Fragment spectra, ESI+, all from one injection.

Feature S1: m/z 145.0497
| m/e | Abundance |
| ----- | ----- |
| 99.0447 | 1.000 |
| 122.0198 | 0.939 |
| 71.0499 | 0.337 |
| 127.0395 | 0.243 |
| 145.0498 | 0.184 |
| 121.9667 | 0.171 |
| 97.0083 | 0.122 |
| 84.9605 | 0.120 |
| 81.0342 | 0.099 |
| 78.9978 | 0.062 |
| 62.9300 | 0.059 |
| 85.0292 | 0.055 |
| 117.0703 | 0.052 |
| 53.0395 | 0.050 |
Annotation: The ion is C6H9O4+. Confidence 0.99. Observed at 1.3 min.
Annotated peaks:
  m/z 145.0498 precursor
  m/z 127.0395 C6H7O3+ (H2O lost)
  m/z 99.0447 C5H7O2+ (CH2O2 lost)
  m/z 85.0292 C4H5O2+ (C2H4O2 lost)
  m/z 81.0342 C5H5O+ (CH2O2 + H2O lost)
  m/z 71.0499 C4H7O+ (C2H2O3 lost)
  m/z 53.0395 C4H5+ (C2H4O4 lost)

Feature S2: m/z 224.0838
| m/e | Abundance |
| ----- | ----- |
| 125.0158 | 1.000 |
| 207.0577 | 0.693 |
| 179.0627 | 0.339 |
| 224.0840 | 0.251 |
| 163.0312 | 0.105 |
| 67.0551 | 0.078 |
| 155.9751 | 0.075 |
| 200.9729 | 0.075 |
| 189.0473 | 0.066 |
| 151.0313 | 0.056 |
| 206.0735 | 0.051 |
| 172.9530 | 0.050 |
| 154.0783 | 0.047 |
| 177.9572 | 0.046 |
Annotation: The ion is C12H15ClNO+. Class: Benzene and substituted derivatives. Confidence 1.00. Observed at 1.3 min.
Annotated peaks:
  m/z 224.0840 precursor
  m/z 207.0577 C12H12ClO+ (NH3 lost)
  m/z 206.0735 C12H13ClN+ (H2O lost)
  m/z 189.0473 C12H10Cl+ (H2O + NH3 lost)
  m/z 179.0627 C11H12Cl+ (CH3NO lost)
  m/z 163.0312 C10H8Cl+ (C2H7NO lost)
  m/z 151.0313 C9H8Cl+ (C3H7NO lost)
  m/z 125.0158 C7H6Cl+ (C5H9NO lost)
  m/z 67.0551 C5H7+ (C7H8ClNO lost)

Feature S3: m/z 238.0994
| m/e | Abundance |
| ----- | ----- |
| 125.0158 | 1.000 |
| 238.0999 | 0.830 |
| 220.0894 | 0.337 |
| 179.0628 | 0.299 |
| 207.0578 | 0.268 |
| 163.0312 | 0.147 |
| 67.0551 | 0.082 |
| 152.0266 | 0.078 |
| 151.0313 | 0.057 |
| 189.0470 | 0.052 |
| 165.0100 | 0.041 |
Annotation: C13H16ClNO, seen as [M+H]+. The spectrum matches Ketamine, CNC1(c2ccccc2Cl)CCCCC1=O (MSI level 2). Compound class: Benzenoids > Benzene and substituted derivatives. Observed at 1.4 min.
Annotated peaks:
  m/z 238.0999 precursor
  m/z 220.0894 C13H15ClN+ (H2O lost)
  m/z 207.0578 C12H12ClO+ (CH5N lost)
  m/z 189.0470 C12H10Cl+ (CH7NO lost)
  m/z 179.0628 C11H12Cl+ (C2H5NO lost)
  m/z 163.0312 C10H8Cl+ (C3H9NO lost)
  m/z 152.0266 C8H7ClN+ (C5H10O lost)
  m/z 151.0313 C9H8Cl+ (C4H9NO lost)
  m/z 125.0158 C7H6Cl+ chlorobenzyl
  m/z 67.0551 C5H7+ (C8H10ClNO lost)

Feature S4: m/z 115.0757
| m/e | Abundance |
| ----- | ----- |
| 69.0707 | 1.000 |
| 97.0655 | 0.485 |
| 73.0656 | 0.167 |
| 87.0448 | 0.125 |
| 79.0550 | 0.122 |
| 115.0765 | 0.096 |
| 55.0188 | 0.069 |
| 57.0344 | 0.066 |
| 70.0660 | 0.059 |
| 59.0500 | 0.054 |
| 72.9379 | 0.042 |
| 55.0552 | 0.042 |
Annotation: Ion C6H11O2+, likely [M+H]+ of C6H10O2; structure open. Class: Lactones. Confidence 0.97. Observed at 1.4 min.
Annotated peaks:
  m/z 115.0765 precursor
  m/z 97.0655 C6H9O+ (H2O lost)
  m/z 87.0448 C4H7O2+ (C2H4 lost)
  m/z 79.0550 C6H7+ (2 H2O lost)
  m/z 73.0656 C4H9O+ (C2H2O lost)
  m/z 69.0707 C5H9+ (CH2O2 lost)
  m/z 59.0500 C3H7O+ (C3H4O lost)
  m/z 57.0344 C3H5O+ (C3H6O lost)
  m/z 55.0552 C4H7+ (C2H4O2 lost)
  m/z 55.0188 C3H3O+ (C3H8O lost)

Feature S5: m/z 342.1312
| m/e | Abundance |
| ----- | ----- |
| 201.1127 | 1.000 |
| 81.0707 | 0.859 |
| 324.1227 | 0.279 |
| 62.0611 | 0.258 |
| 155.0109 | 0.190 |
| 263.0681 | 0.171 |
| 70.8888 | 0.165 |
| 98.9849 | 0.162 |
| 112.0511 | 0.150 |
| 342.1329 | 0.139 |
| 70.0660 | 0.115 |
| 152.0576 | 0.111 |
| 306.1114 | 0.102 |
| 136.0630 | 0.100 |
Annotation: Best ion formula, uncertain: C12H25NO8P+. Confidence 0.67. Observed at 1.4 min.
Possible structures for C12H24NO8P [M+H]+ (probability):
  NCCOP(=O)(O)OCC(CO)OC(=O)CCCCCC=O (in silico) 0.11
  none of these 0.89
Annotated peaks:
  m/z 342.1329 precursor
  m/z 324.1227 C12H23NO7P+ (H2O lost)
  m/z 306.1114 C12H21NO6P+ (2 H2O lost)
  m/z 201.1127 C10H17O4+ (C2H8NO4P lost)
  m/z 155.0109 C3H8O5P+ (C9H17NO3 lost)
  m/z 98.9849 H4O4P+
  m/z 81.0707 C6H9+
  m/z 70.0660 C4H8N+
  m/z 62.0611 C2H8NO+

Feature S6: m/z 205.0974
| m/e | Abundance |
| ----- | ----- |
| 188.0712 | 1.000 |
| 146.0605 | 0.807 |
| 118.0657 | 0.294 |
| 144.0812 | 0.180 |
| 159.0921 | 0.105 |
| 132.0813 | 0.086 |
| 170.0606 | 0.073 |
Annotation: Putatively Tryptophan (C11H12N2O2, [M+H]+): NC(Cc1c[nH]c2ccccc12)C(=O)O Ambiguous: O=C(O)CNCc1c[nH]c2ccccc12 fits too. Class: Organoheterocyclic compounds / Indoles and derivatives. Observed at 1.4 min.
Annotated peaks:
  m/z 188.0712 C11H10NO2+ (NH3 lost)
  m/z 170.0606 C11H8NO+ (H2O + NH3 lost)
  m/z 159.0921 C10H11N2+ (CH2O2 lost)
  m/z 146.0605 C9H8NO+ (C2H5NO lost)
  m/z 144.0812 C10H10N+ (CH3NO2 lost)
  m/z 132.0813 C9H10N+ (C2H3NO2 lost)
  m/z 118.0657 C8H8N+ (C3H5NO2 lost)

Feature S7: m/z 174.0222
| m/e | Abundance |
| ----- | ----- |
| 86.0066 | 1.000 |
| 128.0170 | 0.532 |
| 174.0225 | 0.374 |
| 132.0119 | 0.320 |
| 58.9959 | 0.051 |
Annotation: The ion is C6H8NO3S+. Confidence 1.00. Observed at 1.4 min.
Annotated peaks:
  m/z 174.0225 precursor
  m/z 132.0119 C4H6NO2S+ (C2H2O lost)
  m/z 128.0170 C5H6NOS+ (CH2O2 lost)
  m/z 86.0066 C3H4NS+ (C3H4O3 lost)
  m/z 58.9959 C2H3S+ (C4H5NO3 lost)

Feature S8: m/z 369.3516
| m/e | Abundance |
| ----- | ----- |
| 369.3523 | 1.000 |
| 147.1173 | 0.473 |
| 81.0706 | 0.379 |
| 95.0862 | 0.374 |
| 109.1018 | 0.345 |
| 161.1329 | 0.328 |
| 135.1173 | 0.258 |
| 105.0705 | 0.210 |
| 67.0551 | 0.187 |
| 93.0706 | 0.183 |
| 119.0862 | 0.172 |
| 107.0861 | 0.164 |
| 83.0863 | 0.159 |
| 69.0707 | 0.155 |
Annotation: The ion is C27H45+. Class: Steroids and steroid derivatives. Confidence 1.00. Observed at 1.4 min.
Annotated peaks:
  m/z 369.3523 precursor
  m/z 161.1329 C12H17+
  m/z 147.1173 C11H15+
  m/z 135.1173 C10H15+
  m/z 119.0862 C9H11+
  m/z 109.1018 C8H13+
  m/z 107.0861 C8H11+
  m/z 105.0705 C8H9+
  m/z 95.0862 C7H11+
  m/z 93.0706 C7H9+
  m/z 83.0863 C6H11+
  m/z 81.0706 C6H9+
  m/z 69.0707 C5H9+
  m/z 67.0551 C5H7+

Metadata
Sample origin: Mus musculus
Instrument: Q Exactive Plus
Run details: material: lung tissue; health: influenza; extract: methanol-water then dichloromethane-methanol; latitude and longitude as deposited: 35.19 N, 97.44 W; method: C8 reverse phase, positive polarity, ddMS2, Q Exactive Plus; treatment: influenza A virus infection
Study: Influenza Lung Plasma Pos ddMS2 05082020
